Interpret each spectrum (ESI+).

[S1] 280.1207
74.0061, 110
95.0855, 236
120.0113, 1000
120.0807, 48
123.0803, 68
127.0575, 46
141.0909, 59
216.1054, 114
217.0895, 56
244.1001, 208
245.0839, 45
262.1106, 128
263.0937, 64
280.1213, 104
Ion C11H22NO5S+, likely [M+H]+ of C11H21NO5S; structure open. Likely class: Carboxylic acids and derivatives. Elutes at 1.8 min.
Structure candidates for C11H21NO5S [M+H]+, most likely first: 0.15 CCCCCC(O)C(SCC(N)C(=O)O)C(=O)O (in silico); 0.85 none of these
Peaks: 280.1213: precursor; 263.0937: C11H19O5S+ (NH3 lost); 262.1106: C11H20NO4S+ (H2O lost); 245.0839: C11H17O4S+ (H2O + NH3 lost); 244.1001: C11H18NO3S+ (2 H2O lost); 217.0895: C10H17O3S+ (CH5NO2 lost); 216.1054: C10H18NO2S+ (CH2O2 + H2O lost); 141.0909: C8H13O2+ (C3H9NO3S lost); 127.0575: C7H11S+ (C4H11NO5 lost); 123.0803: C8H11O+ (C3H11NO4S lost); 120.0807: C8H10N+ (C3H12O5S lost); 120.0113: C3H6NO2S+ (C8H16O3 lost); 95.0855: C7H11+ (C4H11NO5S lost); 74.0061: C2H4NS+

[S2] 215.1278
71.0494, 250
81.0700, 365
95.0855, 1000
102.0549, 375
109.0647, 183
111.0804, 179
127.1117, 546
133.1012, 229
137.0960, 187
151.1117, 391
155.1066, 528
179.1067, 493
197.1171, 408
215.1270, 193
Ion C11H19O4+, likely [M+H]+ of C11H18O4; structure open. Elutes at 1.8 min.
Peaks: 215.1270: precursor; 197.1171: C11H17O3+ (H2O lost); 179.1067: C11H15O2+ (2 H2O lost); 155.1066: C9H15O2+ (C2H4O2 lost); 151.1117: C10H15O+ (CH2O2 + H2O lost); 137.0960: C9H13O+ (C2H6O3 lost); 133.1012: C10H13+ (CH6O4 lost); 127.1117: C8H15O+ (C3H4O3 lost); 111.0804: C7H11O+ (C4H8O3 lost); 109.0647: C7H9O+ (C4H10O3 lost); 95.0855: C7H11+ (C4H8O4 lost); 81.0700: C6H9+ (C5H10O4 lost); 71.0494: C4H7O+ (C7H12O3 lost)

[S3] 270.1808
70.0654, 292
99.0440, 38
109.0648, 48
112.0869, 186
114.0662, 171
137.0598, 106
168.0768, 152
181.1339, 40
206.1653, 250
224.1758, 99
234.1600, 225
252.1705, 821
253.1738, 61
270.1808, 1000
Ion C13H24N3O3+, likely [M+H]+ of C13H23N3O3; structure open. Elutes at 1.8 min.
Peaks: 270.1808: precursor; 252.1705: C13H22N3O2+ (H2O lost); 234.1600: C13H20N3O+ (2 H2O lost); 224.1758: C12H22N3O+ (CH2O2 lost); 206.1653: C12H20N3+ (CH2O2 + H2O lost); 181.1339: C10H17N2O+ (C3H7NO2 lost); 168.0768: C7H10N3O2+ (C6H14O lost); 137.0598: C8H9O2+ (C5H15N3O lost); 114.0662: C4H8N3O+ (C9H16O2 lost); 112.0869: C5H10N3+ (C8H14O3 lost); 109.0648: C7H9O+ (C6H15N3O2 lost); 99.0440: C5H7O2+ (C8H17N3O lost); 70.0654: C4H8N+

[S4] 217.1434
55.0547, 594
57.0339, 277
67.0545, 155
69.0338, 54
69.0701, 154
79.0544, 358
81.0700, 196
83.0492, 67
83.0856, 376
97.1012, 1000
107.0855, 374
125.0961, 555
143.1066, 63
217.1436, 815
Composition C11H21O4+; not identified further. Possibly formed in the source. Elutes at 1.9 min.
Peaks: 217.1436: precursor; 143.1066: C8H15O2+ (C3H6O2 lost); 125.0961: C8H13O+ (C3H8O3 lost); 107.0855: C8H11+ (C3H10O4 lost); 97.1012: C7H13+ (C4H8O4 lost); 83.0856: C6H11+ (C5H10O4 lost); 83.0492: C5H7O+ (C6H14O3 lost); 81.0700: C6H9+ (C5H12O4 lost); 79.0544: C6H7+ (C5H14O4 lost); 69.0701: C5H9+ (C6H12O4 lost); 69.0338: C4H5O+ (C7H16O3 lost); 67.0545: C5H7+ (C6H14O4 lost); 57.0339: C3H5O+ (C8H16O3 lost); 55.0547: C4H7+ (C7H14O4 lost)

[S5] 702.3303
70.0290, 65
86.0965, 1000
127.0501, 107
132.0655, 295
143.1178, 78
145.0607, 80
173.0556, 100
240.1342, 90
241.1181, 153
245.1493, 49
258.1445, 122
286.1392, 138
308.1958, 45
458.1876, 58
Ion C29H48N7O13+, likely [M+H]+ of C29H47N7O13; structure open. Likely class: Carboxylic acids and derivatives. Elutes at 1.9 min.
Peaks: 308.1958: C16H26N3O3+; 286.1392: C12H20N3O5+; 258.1445: C11H20N3O4+; 245.1493: C11H21N2O4+; 241.1181: C11H17N2O4+; 240.1342: C11H18N3O3+; 173.0556: C6H9N2O4+; 145.0607: C5H9N2O3+; 143.1178: C7H15N2O+; 132.0655: C5H10NO3+; 127.0501: C5H7N2O2+; 86.0965: C5H12N+; 70.0290: C3H4NO+

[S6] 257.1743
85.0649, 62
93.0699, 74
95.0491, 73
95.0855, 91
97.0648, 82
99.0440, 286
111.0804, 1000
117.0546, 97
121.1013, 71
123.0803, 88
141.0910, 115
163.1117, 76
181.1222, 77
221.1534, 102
Composition C14H25O4+; not identified further. Elutes at 2.0 min.
Peaks: 221.1534: C14H21O2+ (2 H2O lost); 181.1222: C11H17O2+ (C3H8O2 lost); 163.1117: C11H15O+ (C3H10O3 lost); 141.0910: C8H13O2+ (C6H12O2 lost); 123.0803: C8H11O+ (C6H14O3 lost); 121.1013: C9H13+ (C5H12O4 lost); 117.0546: C5H9O3+ (C9H16O lost); 111.0804: C7H11O+ (C7H14O3 lost); 99.0440: C5H7O2+ (C9H18O2 lost); 97.0648: C6H9O+ (C8H16O3 lost); 95.0855: C7H11+ (C7H14O4 lost); 95.0491: C6H7O+ (C8H18O3 lost); 93.0699: C7H9+ (C7H16O4 lost); 85.0649: C5H9O+ (C9H16O3 lost)

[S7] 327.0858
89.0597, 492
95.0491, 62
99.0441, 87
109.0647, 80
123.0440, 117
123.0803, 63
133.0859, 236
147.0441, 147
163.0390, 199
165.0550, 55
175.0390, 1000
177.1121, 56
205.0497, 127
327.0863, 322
Composition C18H15O6+; not identified further. Elutes at 2.0 min.
Peaks: 327.0863: precursor; 205.0497: C11H9O4+ (C7H6O2 lost); 175.0390: C10H7O3+ (C8H8O3 lost); 165.0550: C9H9O3+ (C9H6O3 lost); 163.0390: C9H7O3+ (C9H8O3 lost); 147.0441: C9H7O2+ (C9H8O4 lost); 123.0440: C7H7O2+; 109.0647: C7H9O+; 99.0441: C5H7O2+; 95.0491: C6H7O+

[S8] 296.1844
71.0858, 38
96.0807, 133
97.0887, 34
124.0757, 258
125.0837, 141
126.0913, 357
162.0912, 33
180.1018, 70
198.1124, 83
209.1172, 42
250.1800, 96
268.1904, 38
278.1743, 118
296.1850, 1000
Composition C16H26NO4+; not identified further. Elutes at 2.1 min.
Peaks: 296.1850: precursor; 278.1743: C16H24NO3+ (H2O lost); 268.1904: C15H26NO3+ (CO lost); 250.1800: C15H24NO2+ (CH2O2 lost); 209.1172: C12H17O3+ (C4H9NO lost); 198.1124: C10H16NO3+ (C6H10O lost); 180.1018: C10H14NO2+ (C6H12O2 lost); 162.0912: C10H12NO+ (C6H14O3 lost); 126.0913: C7H12NO+ (C9H14O3 lost); 124.0757: C7H10NO+ (C9H16O3 lost); 96.0807: C6H10N+; 71.0858: C5H11+

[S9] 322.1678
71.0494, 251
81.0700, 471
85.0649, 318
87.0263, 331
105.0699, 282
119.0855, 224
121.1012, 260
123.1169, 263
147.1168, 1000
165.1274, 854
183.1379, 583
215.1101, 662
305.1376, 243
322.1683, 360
Ion C14H28NO5S+, likely [M+H]+ of C14H27NO5S; structure open. Likely class: Carboxylic acids and derivatives. Elutes at 2.1 min.
Peaks: 322.1683: precursor; 215.1101: C11H19O2S+ (C3H9NO3 lost); 183.1379: C11H19O2+ (C3H9NO3S lost); 165.1274: C11H17O+ (C3H11NO4S lost); 147.1168: C11H15+ (C3H13NO5S lost); 123.1169: C9H15+ (C5H13NO5S lost); 121.1012: C9H13+; 119.0855: C9H11+; 105.0699: C8H9+; 87.0263: C4H7S+; 85.0649: C5H9O+; 81.0700: C6H9+; 71.0494: C4H7O+

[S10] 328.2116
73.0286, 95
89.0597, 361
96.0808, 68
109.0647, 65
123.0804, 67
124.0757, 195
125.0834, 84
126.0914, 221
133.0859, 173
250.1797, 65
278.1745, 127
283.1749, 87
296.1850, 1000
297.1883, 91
Composition C17H30NO5+; not identified further. Elutes at 2.1 min.
Peaks: 296.1850: C16H26NO4+ (CH4O lost); 278.1745: C16H24NO3+ (CH6O2 lost); 250.1797: C15H24NO2+ (C2H6O3 lost); 126.0914: C7H12NO+; 124.0757: C7H10NO+; 123.0804: C8H11O+; 109.0647: C7H9O+; 96.0808: C6H10N+; 73.0286: C3H5O2+

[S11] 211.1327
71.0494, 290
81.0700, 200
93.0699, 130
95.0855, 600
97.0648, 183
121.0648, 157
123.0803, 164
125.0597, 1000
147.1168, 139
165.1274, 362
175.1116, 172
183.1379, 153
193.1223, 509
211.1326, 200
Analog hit: 2-(7-hydroxy-6-methyloctyl)-2H-furan-5-one | CC(O)C(C)CCCCCC1C=CC(=O)O1 | [M+H-H2O]+ | delta +1.9793 | +O -CH2. 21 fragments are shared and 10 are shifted. That gives C12H19O3+. The scaffold is a hypothesis. Elutes at 2.1 min.
Peaks: 211.1326: precursor; 193.1223: C12H17O2+ (H2O lost); 175.1116: C12H15O+ (2 H2O lost); 165.1274: C11H17O+ (CH2O2 lost); 147.1168: C11H15+ (CH2O2 + H2O lost); 125.0597: C7H9O2+ (C5H10O lost); 123.0803: C8H11O+ (C4H8O2 lost); 121.0648: C8H9O+ (C4H10O2 lost); 97.0648: C6H9O+ (C6H10O2 lost); 95.0855: C7H11+ (C5H8O3 lost); 93.0699: C7H9+ (C5H10O3 lost); 81.0700: C6H9+ (C6H10O3 lost); 71.0494: C4H7O+ (C8H12O2 lost)

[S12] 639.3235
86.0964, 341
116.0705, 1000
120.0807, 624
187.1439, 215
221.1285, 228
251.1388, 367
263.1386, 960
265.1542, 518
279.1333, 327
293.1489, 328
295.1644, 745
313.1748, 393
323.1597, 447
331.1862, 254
Ion C30H47N4O11+, likely [M+H]+ of C30H46N4O11; structure open. Likely class: Carboxylic acids and derivatives. Elutes at 2.1 min.
Structure candidates for C30H46N4O11 [M+H]+, most likely first: 0.18 CC(C)CC(NC(=O)C(NCC(=O)C(O)C(O)C(O)CO)C(C)O)C(=O)NC(Cc1ccccc1)C(=O)N1CCCC1C(=O)O (in silico); 0.82 none of these
Peaks: 331.1862: C15H27N2O6+; 323.1597: C16H23N2O5+; 313.1748: C15H25N2O5+; 295.1644: C15H23N2O4+; 293.1489: C15H21N2O4+; 279.1333: C14H19N2O4+; 265.1542: C14H21N2O3+; 263.1386: C14H19N2O3+; 251.1388: C13H19N2O3+; 221.1285: C12H17N2O2+; 187.1439: C9H19N2O2+; 120.0807: C8H10N+; 116.0705: C5H10NO2+; 86.0964: C5H12N+

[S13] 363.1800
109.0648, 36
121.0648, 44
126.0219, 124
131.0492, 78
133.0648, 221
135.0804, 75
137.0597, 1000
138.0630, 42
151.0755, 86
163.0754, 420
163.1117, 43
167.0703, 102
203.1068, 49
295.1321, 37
Composition C20H27O6+; not identified further. Elutes at 2.2 min.
Peaks: 203.1068: C13H15O2+ (C7H12O4 lost); 167.0703: C9H11O3+ (C11H16O3 lost); 163.1117: C11H15O+; 163.0754: C10H11O2+; 151.0755: C9H11O2+; 137.0597: C8H9O2+; 135.0804: C9H11O+; 133.0648: C9H9O+; 131.0492: C9H7O+; 121.0648: C8H9O+

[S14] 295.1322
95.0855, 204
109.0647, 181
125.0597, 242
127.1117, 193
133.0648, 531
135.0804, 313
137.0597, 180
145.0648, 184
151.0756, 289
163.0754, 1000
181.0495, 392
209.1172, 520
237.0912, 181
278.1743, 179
Composition C19H19O3+; not identified further. Elutes at 2.2 min.
Peaks: 237.0912: C16H13O2+ (C3H6O lost); 163.0754: C10H11O2+ (C9H8O lost); 151.0756: C9H11O2+ (C10H8O lost); 145.0648: C10H9O+ (C9H10O2 lost); 137.0597: C8H9O2+ (C11H10O lost); 135.0804: C9H11O+ (C10H8O2 lost); 133.0648: C9H9O+ (C10H10O2 lost); 125.0597: C7H9O2+ (C12H10O lost); 109.0647: C7H9O+ (C12H10O2 lost); 95.0855: C7H11+

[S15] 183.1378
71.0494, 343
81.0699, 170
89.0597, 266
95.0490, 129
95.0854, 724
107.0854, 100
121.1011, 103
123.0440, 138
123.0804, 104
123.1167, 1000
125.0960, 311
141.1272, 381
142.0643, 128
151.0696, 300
Composition C11H19O2+; not identified further. Elutes at 2.2 min.
Peaks: 141.1272: C9H17O+ (C2H2O lost); 125.0960: C8H13O+ (C3H6O lost); 123.1167: C9H15+ (C2H4O2 lost); 123.0804: C8H11O+ (C3H8O lost); 121.1011: C9H13+ (C2H6O2 lost); 107.0854: C8H11+ (C3H8O2 lost); 95.0854: C7H11+ (C4H8O2 lost); 95.0490: C6H7O+ (C5H12O lost); 81.0699: C6H9+ (C5H10O2 lost); 71.0494: C4H7O+ (C7H12O lost)

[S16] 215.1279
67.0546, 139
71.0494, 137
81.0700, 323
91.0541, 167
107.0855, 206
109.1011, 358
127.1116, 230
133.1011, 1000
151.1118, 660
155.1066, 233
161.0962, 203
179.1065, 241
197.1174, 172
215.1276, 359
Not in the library, but it fragments like Dodecanedioic acid (O=C(O)CCCCCCCCCCC(=O)O) offset by -16.0313 = -CH4. (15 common, 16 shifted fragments) That gives C11H18O4 ([M+H]+). The scaffold is a hypothesis. Elutes at 2.3 min.
Peaks: 215.1276: precursor; 197.1174: C11H17O3+ (H2O lost); 179.1065: C11H15O2+ (2 H2O lost); 161.0962: C11H13O+ (3 H2O lost); 151.1118: C10H15O+ (CH2O2 + H2O lost); 133.1011: C10H13+ (CH6O4 lost); 109.1011: C8H13+ (C3H6O4 lost); 107.0855: C8H11+ (C3H8O4 lost); 91.0541: C7H7+ (C4H12O4 lost); 81.0700: C6H9+ (C5H10O4 lost); 71.0494: C4H7O+ (C7H12O3 lost); 67.0546: C5H7+ (C6H12O4 lost)

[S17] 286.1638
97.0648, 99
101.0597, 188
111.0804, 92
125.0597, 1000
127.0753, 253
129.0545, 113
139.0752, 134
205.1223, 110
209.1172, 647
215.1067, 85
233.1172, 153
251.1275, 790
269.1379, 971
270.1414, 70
Ion C14H24NO5+, likely [M+NH4]+ of C14H20O5; structure open. Elutes at 2.3 min.
Structure candidates for C14H20O5 [M+NH4]+, most likely first: 0.47 CC1(C2CCC(C3(C)CCC(=O)O3)O2)CCC(=O)O1; 0.53 none of these
Peaks: 269.1379: C14H21O5+ (NH3 lost); 251.1275: C14H19O4+ (H2O + NH3 lost); 233.1172: C14H17O3+ (2 H2O + NH3 lost); 215.1067: C14H15O2+ (H9NO3 lost); 209.1172: C12H17O3+ (C2H7NO2 lost); 205.1223: C13H17O2+ (CH7NO3 lost); 139.0752: C8H11O2+ (C6H13NO3 lost); 129.0545: C6H9O3+ (C8H15NO2 lost); 127.0753: C7H11O2+ (C7H13NO3 lost); 125.0597: C7H9O2+ (C7H15NO3 lost); 111.0804: C7H11O+ (C7H13NO4 lost); 101.0597: C5H9O2+ (C9H15NO3 lost); 97.0648: C6H9O+ (C8H15NO4 lost)

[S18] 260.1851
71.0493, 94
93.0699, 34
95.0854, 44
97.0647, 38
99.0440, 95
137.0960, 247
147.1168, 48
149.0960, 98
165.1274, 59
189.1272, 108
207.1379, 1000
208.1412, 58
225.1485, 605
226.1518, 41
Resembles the [M+NH4]+ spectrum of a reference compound (CC(C)(O)C1CC=C(CCO)C(O)C1, m/z 218.1751); the precursor differs by +C2H2O. 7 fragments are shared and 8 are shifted. That gives C13H22O4 ([M+NH4]+). The formula is firmer than the structure. Elutes at 2.3 min.
Peaks: 225.1485: C13H21O3+ (H2O + NH3 lost); 207.1379: C13H19O2+ (2 H2O + NH3 lost); 189.1272: C13H17O+ (H9NO3 lost); 165.1274: C11H17O+ (C2H9NO3 lost); 149.0960: C10H13O+ (C3H13NO3 lost); 147.1168: C11H15+ (C2H11NO4 lost); 137.0960: C9H13O+ (C4H13NO3 lost); 97.0647: C6H9O+ (C7H17NO3 lost); 95.0854: C7H11+ (C6H15NO4 lost); 93.0699: C7H9+ (C6H17NO4 lost)

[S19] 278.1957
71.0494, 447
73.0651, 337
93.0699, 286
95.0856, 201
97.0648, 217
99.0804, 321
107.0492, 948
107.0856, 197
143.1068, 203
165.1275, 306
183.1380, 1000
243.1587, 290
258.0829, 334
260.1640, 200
Ion C13H28NO5+, likely [M+NH4]+ of C13H24O5; structure open. Elutes at 2.4 min.
Peaks: 243.1587: C13H23O4+ (H2O + NH3 lost); 183.1380: C11H19O2+ (C2H9NO3 lost); 165.1275: C11H17O+ (C2H11NO4 lost); 143.1068: C8H15O2+ (C5H13NO3 lost); 107.0856: C8H11+ (C5H17NO5 lost); 107.0492: C7H7O+ (C6H21NO4 lost); 99.0804: C6H11O+ (C7H17NO4 lost); 97.0648: C6H9O+ (C7H19NO4 lost); 95.0856: C7H11+ (C6H17NO5 lost); 93.0699: C7H9+ (C6H19NO5 lost); 73.0651: C4H9O+; 71.0494: C4H7O+

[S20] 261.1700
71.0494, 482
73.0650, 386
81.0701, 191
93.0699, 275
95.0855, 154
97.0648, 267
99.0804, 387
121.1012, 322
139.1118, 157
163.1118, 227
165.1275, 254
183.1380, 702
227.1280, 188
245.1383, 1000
Ion C13H25O5+, likely [M+H]+ of C13H24O5; structure open. Elutes at 2.4 min.
Peaks: 245.1383: C12H21O5+ (CH4 lost); 227.1280: C12H19O4+ (CH6O lost); 183.1380: C11H19O2+ (C2H6O3 lost); 165.1275: C11H17O+ (C2H8O4 lost); 163.1118: C11H15O+ (C2H10O4 lost); 139.1118: C9H15O+ (C4H10O4 lost); 121.1012: C9H13+ (C4H12O5 lost); 99.0804: C6H11O+ (C7H14O4 lost); 97.0648: C6H9O+ (C7H16O4 lost); 95.0855: C7H11+ (C6H14O5 lost); 93.0699: C7H9+ (C6H16O5 lost); 81.0701: C6H9+ (C7H16O5 lost); 73.0650: C4H9O+ (C9H16O4 lost); 71.0494: C4H7O+ (C9H18O4 lost)

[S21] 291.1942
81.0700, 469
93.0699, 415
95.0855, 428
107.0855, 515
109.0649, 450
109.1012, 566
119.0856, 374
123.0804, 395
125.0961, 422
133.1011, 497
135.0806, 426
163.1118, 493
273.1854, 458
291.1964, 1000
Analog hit: FA 18:3;O2 | [M+H-H2O]+ | delta -2.0157 | -H2. 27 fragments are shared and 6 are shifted. That gives C18H27O3+. The scaffold is a hypothesis. Elutes at 2.5 min.
Peaks: 291.1964: precursor; 273.1854: C18H25O2+ (H2O lost); 163.1118: C11H15O+ (C7H12O2 lost); 135.0806: C9H11O+ (C9H16O2 lost); 133.1011: C10H13+ (C8H14O3 lost); 125.0961: C8H13O+ (C10H14O2 lost); 123.0804: C8H11O+ (C10H16O2 lost); 119.0856: C9H11+ (C9H16O3 lost); 109.1012: C8H13+ (C10H14O3 lost); 109.0649: C7H9O+ (C11H18O2 lost); 107.0855: C8H11+ (C10H16O3 lost); 95.0855: C7H11+ (C11H16O3 lost); 93.0699: C7H9+ (C11H18O3 lost); 81.0700: C6H9+

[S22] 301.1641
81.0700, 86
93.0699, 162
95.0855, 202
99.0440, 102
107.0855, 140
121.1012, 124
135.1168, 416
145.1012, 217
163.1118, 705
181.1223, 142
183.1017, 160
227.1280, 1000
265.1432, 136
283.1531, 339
Tentative composition C15H25O6+. Another ion of the same compound would help confirm this. Elutes at 2.6 min.
Peaks: 283.1531: C15H23O5+ (H2O lost); 265.1432: C15H21O4+ (2 H2O lost); 227.1280: C12H19O4+ (C3H6O2 lost); 183.1017: C10H15O3+ (C5H10O3 lost); 181.1223: C11H17O2+ (C4H8O4 lost); 163.1118: C11H15O+ (C4H10O5 lost); 145.1012: C11H13+ (C4H12O6 lost); 135.1168: C10H15+ (C5H10O6 lost); 121.1012: C9H13+ (C6H12O6 lost); 107.0855: C8H11+ (C7H14O6 lost); 99.0440: C5H7O2+; 95.0855: C7H11+; 93.0699: C7H9+; 81.0700: C6H9+

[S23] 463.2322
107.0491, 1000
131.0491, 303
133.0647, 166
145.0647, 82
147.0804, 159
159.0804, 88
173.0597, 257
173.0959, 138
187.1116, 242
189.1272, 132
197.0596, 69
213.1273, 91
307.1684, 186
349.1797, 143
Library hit: 2-[1,7-bis(4-hydroxyphenyl)heptan-3-yloxy]-6-(hydroxymethyl)oxane-3,4,5-triol; C25H34O8; [M+H]+; OCC1OC(OC(CCCCc2ccc(O)cc2)CCc2ccc(O)cc2)C(O)C(O)C1O. A positional isomer or stereoisomer could give the same spectrum. Elutes at 2.6 min.
Peaks: 349.1797: C23H25O3+ (C2H10O5 lost); 213.1273: C15H17O+; 197.0596: C13H9O2+; 189.1272: C13H17O+; 187.1116: C13H15O+; 173.0959: C12H13O+; 173.0597: C11H9O2+; 159.0804: C11H11O+; 147.0804: C10H11O+; 145.0647: C10H9O+; 133.0647: C9H9O+; 131.0491: C9H7O+; 107.0491: C7H7O+

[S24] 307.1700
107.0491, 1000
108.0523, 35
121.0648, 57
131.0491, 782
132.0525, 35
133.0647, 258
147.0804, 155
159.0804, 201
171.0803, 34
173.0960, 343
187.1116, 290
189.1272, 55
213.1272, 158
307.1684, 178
Composition C21H23O2+; not identified further. Elutes at 2.6 min.
Peaks: 307.1684: precursor; 213.1272: C15H17O+ (C6H6O lost); 189.1272: C13H17O+ (C8H6O lost); 187.1116: C13H15O+ (C8H8O lost); 173.0960: C12H13O+ (C9H10O lost); 159.0804: C11H11O+ (C10H12O lost); 147.0804: C10H11O+ (C11H12O lost); 133.0647: C9H9O+ (C12H14O lost); 131.0491: C9H7O+ (C12H16O lost); 121.0648: C8H9O+ (C13H14O lost); 107.0491: C7H7O+

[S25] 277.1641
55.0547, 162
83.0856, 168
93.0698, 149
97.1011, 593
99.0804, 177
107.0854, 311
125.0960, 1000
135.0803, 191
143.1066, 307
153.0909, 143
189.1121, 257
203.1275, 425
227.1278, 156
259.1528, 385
Ion C13H25O6+, likely [M+H]+ of C13H24O6; structure open. Elutes at 2.7 min.
Structure candidates for C13H24O6 [M+H]+, most likely first: 0.14 9-O-(2,3-dihydroxypropyl) 1-O-methyl nonanedioate, COC(=O)CCCCCCCC(=O)OCC(O)CO (in silico); 0.86 none of these
Peaks: 259.1528: C13H23O5+ (H2O lost); 227.1278: C12H19O4+ (CH6O2 lost); 203.1275: C10H19O4+ (C3H6O2 lost); 189.1121: C9H17O4+ (C4H8O2 lost); 143.1066: C8H15O2+ (C5H10O4 lost); 135.0803: C9H11O+ (C4H14O5 lost); 125.0960: C8H13O+ (C5H12O5 lost); 107.0854: C8H11+ (C5H14O6 lost); 99.0804: C6H11O+ (C7H14O5 lost); 97.1011: C7H13+ (C6H12O6 lost); 93.0698: C7H9+ (C6H16O6 lost); 83.0856: C6H11+ (C7H14O6 lost); 55.0547: C4H7+

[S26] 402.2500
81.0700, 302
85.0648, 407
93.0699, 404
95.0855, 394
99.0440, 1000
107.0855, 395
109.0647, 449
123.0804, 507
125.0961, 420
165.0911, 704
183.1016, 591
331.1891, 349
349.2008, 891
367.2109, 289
Ion C20H36NO7+, likely [M+NH4]+ of C20H32O7; structure open. Elutes at 2.8 min.
Peaks: 367.2109: C20H31O6+ (H2O + NH3 lost); 349.2008: C20H29O5+ (2 H2O + NH3 lost); 331.1891: C20H27O4+ (H9NO3 lost); 183.1016: C10H15O3+; 165.0911: C10H13O2+; 125.0961: C8H13O+; 123.0804: C8H11O+; 109.0647: C7H9O+; 107.0855: C8H11+; 99.0440: C5H7O2+; 95.0855: C7H11+; 93.0699: C7H9+; 85.0648: C5H9O+; 81.0700: C6H9+

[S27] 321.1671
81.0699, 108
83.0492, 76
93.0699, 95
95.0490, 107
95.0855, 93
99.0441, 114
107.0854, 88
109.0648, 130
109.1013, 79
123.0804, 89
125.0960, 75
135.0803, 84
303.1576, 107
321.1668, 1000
Composition C16H26NaO5+; not identified further. Another ion of the same compound would help confirm this. Elutes at 2.9 min.
Peaks: 321.1668: precursor; 303.1576: C16H24NaO4+ (H2O lost); 135.0803: C9H11O+ (C7H15NaO4 lost); 125.0960: C8H13O+ (C8H13NaO4 lost); 123.0804: C8H11O+ (C8H15NaO4 lost); 109.1013: C8H13+; 109.0648: C7H9O+; 107.0854: C8H11+; 99.0441: C5H7O2+; 95.0855: C7H11+; 95.0490: C6H7O+; 93.0699: C7H9+; 83.0492: C5H7O+; 81.0699: C6H9+

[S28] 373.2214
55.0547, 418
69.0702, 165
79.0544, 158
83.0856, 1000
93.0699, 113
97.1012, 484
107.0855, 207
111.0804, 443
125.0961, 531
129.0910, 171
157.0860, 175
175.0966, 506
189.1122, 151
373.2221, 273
Tentative composition C19H33O7+. Elutes at 2.9 min.
Peaks: 373.2221: precursor; 189.1122: C9H17O4+ (C10H16O3 lost); 175.0966: C8H15O4+ (C11H18O3 lost); 157.0860: C8H13O3+; 129.0910: C7H13O2+; 125.0961: C8H13O+; 111.0804: C7H11O+; 107.0855: C8H11+; 97.1012: C7H13+; 93.0699: C7H9+; 83.0856: C6H11+; 79.0544: C6H7+; 69.0702: C5H9+; 55.0547: C4H7+

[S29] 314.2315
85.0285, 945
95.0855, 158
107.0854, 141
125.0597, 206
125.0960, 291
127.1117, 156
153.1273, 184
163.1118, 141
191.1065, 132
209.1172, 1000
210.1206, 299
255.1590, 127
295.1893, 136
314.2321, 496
acylcarnitine; CAR 10:1; C17H31NO4; [M+H]+. Elutes at 2.9 min.
Peaks: 314.2321: precursor; 255.1590: C14H23O4+ (C3H9N lost); 163.1118: C11H15O+ (C6H17NO3 lost); 153.1273: C10H17O+ (C7H15NO3 lost); 127.1117: C8H15O+ (C9H17NO3 lost); 125.0960: C8H13O+ (C9H19NO3 lost); 125.0597: C7H9O2+ (C10H23NO2 lost); 107.0854: C8H11+; 95.0855: C7H11+; 85.0285: C4H5O2+

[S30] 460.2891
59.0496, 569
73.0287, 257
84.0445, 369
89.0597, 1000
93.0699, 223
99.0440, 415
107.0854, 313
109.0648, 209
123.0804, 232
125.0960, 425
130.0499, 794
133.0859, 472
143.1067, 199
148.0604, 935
Ion C23H42NO8+, likely [M+H]+ of C23H41NO8; structure open. Elutes at 2.9 min.
Peaks: 148.0604: C5H10NO4+; 143.1067: C8H15O2+; 133.0859: C6H13O3+; 130.0499: C5H8NO3+; 125.0960: C8H13O+; 123.0804: C8H11O+; 109.0648: C7H9O+; 107.0854: C8H11+; 99.0440: C5H7O2+; 93.0699: C7H9+; 89.0597: C4H9O2+; 84.0445: C4H6NO+; 73.0287: C3H5O2+; 59.0496: C3H7O+

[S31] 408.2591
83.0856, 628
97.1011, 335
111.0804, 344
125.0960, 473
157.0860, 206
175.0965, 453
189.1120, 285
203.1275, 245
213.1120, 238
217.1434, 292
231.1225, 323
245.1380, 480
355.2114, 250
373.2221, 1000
Ion C19H38NO8+, likely [M+NH4]+ of C19H34O8; structure open. Elutes at 2.9 min.
Peaks: 373.2221: C19H33O7+ (H2O + NH3 lost); 355.2114: C19H31O6+ (2 H2O + NH3 lost); 245.1380: C12H21O5+ (C7H17NO3 lost); 231.1225: C11H19O5+ (C8H19NO3 lost); 217.1434: C11H21O4+ (C8H17NO4 lost); 213.1120: C11H17O4+ (C8H21NO4 lost); 203.1275: C10H19O4+; 189.1120: C9H17O4+; 175.0965: C8H15O4+; 157.0860: C8H13O3+; 125.0960: C8H13O+; 111.0804: C7H11O+; 97.1011: C7H13+; 83.0856: C6H11+

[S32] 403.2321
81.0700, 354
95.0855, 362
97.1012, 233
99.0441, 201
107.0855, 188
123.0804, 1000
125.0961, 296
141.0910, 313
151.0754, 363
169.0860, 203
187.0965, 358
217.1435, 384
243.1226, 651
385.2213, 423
Formula only (level 4): C20H34O8, [M+H]+. Elutes at 2.9 min.
Peaks: 385.2213: C20H33O7+ (H2O lost); 243.1226: C12H19O5+ (C8H16O3 lost); 217.1435: C11H21O4+ (C9H14O4 lost); 187.0965: C9H15O4+; 169.0860: C9H13O3+; 151.0754: C9H11O2+; 141.0910: C8H13O2+; 125.0961: C8H13O+; 123.0804: C8H11O+; 107.0855: C8H11+; 99.0441: C5H7O2+; 97.1012: C7H13+; 95.0855: C7H11+; 81.0700: C6H9+

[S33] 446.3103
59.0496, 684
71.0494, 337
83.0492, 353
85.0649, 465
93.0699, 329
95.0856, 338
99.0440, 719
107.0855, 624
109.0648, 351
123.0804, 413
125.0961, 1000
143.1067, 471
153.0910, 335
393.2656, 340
Ion C23H44NO7+, likely [M+NH4]+ of C23H40O7; structure open. Elutes at 3.0 min.
Peaks: 393.2656: C23H37O5+ (2 H2O + NH3 lost); 153.0910: C9H13O2+; 143.1067: C8H15O2+; 125.0961: C8H13O+; 123.0804: C8H11O+; 109.0648: C7H9O+; 107.0855: C8H11+; 99.0440: C5H7O2+; 95.0856: C7H11+; 93.0699: C7H9+; 85.0649: C5H9O+; 83.0492: C5H7O+; 71.0494: C4H7O+; 59.0496: C3H7O+

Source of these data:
Source given for the study: environmental samples
Instrument: Q Exactive
Preparation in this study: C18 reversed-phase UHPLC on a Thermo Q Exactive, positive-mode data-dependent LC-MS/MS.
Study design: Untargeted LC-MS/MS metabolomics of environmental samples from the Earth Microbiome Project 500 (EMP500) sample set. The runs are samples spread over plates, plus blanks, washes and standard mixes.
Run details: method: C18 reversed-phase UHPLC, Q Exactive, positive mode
Study: EMP 500 Metabolomics
